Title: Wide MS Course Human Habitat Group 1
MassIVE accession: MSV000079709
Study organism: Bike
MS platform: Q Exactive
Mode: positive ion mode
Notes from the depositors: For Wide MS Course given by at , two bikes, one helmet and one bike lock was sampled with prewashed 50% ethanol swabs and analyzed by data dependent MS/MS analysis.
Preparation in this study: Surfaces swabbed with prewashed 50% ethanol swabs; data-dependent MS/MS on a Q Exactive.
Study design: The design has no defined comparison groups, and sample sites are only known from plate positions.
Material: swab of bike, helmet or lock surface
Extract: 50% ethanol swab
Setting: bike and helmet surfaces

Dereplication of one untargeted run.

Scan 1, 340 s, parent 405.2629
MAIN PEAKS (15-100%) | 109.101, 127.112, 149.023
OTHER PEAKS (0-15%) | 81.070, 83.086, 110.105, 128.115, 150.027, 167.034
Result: Likely formula C24H36O5 ([M+H]+, ion C24H37O5+). Likely class: Benzene and substituted derivatives.
Annotated peaks: 167.034 C8H7O4+; 149.023 C8H5O3+; 127.112 C8H15O+; 109.101 C8H13+; 83.086 C6H11+

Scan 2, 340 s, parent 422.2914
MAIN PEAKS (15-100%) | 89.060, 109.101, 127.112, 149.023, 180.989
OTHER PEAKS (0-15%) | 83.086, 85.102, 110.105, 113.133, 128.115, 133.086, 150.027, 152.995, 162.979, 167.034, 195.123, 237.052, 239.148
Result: Ion formula C24H40NO5+; adduct and structure open.
Annotated peaks: 149.023 C8H5O3+; 127.112 C8H15O+; 109.101 C8H13+; 83.086 C6H11+
Candidates for C24H36O5 [M+NH4]+, with the chance of each: 11% CCCCC(CC)COC(=O)c1ccccc1C(=O)OCC(CC)CCC(C)=O (in silico); 89% none of these

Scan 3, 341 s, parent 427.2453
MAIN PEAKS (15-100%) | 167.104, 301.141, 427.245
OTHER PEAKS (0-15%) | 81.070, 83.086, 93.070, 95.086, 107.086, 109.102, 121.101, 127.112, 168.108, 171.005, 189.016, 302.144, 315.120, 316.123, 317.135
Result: Likely formula C24H36O5 ([M+Na]+, ion C24H36NaO5+). Likely class: Benzene and substituted derivatives.
Annotated peaks: 427.245 C24H36NaO5+ precursor; 317.135 C16H22NaO5+ (loss of C8H14); 315.120 C16H20NaO5+ (loss of C8H16); 301.141 C16H22NaO4+ (loss of C8H14O); 189.016 C8H6NaO4+; 167.104 C8H16NaO2+; 127.112 C8H15O+; 109.102 C8H13+; 107.086 C8H11+; 95.086 C7H11+; 93.070 C7H9+; 83.086 C6H11+; 81.070 C6H9+
Candidates for C24H36O5 [M+Na]+, with the chance of each: 8% CCCCC(CC)COC(=O)c1ccccc1C(=O)OCC(CC)CCC(C)=O (in silico); 5% 2-O-octanoyl 1-O-octyl benzene-1,2-dicarboxylate, CCCCCCCCOC(=O)c1ccccc1C(=O)OC(=O)CCCCCCC; 87% none of these

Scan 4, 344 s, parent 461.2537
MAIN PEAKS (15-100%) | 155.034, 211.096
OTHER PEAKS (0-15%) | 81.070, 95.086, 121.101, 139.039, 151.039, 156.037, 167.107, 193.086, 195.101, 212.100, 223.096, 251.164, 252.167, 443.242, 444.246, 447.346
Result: Ion formula C26H37O7+; adduct and structure open. Likely class: Organooxygen compounds.
Annotated peaks: 251.164 C15H23O3+; 211.096 C11H15O4+; 155.034 C7H7O4+

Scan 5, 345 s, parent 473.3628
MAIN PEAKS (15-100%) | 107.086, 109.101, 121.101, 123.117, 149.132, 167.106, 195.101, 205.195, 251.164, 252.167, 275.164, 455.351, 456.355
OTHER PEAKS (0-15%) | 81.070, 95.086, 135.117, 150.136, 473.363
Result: Level 3: related to the [M+H-H2O]+ ion of Asiatic Acid, CC1CCC2(C(=O)O)CCC3(C)C(=CCC4C5(C)CC(O)C(O)C(C)(CO)C5CCC43C)C2C1C, with +H2 (+2.0157 Da). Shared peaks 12, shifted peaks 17. That gives C30H49O4+. Treat the relationship as a lead only.
Annotated peaks: 473.363 C30H49O4+ precursor; 455.351 C30H47O3+ (loss of H2O); 251.164 C15H23O3+; 205.195 C15H25+; 195.101 C11H15O3+; 167.106 C10H15O2+; 149.132 C11H17+; 135.117 C10H15+; 123.117 C9H15+; 109.101 C8H13+; 107.086 C8H11+; 95.086 C7H11+; 81.070 C6H9+
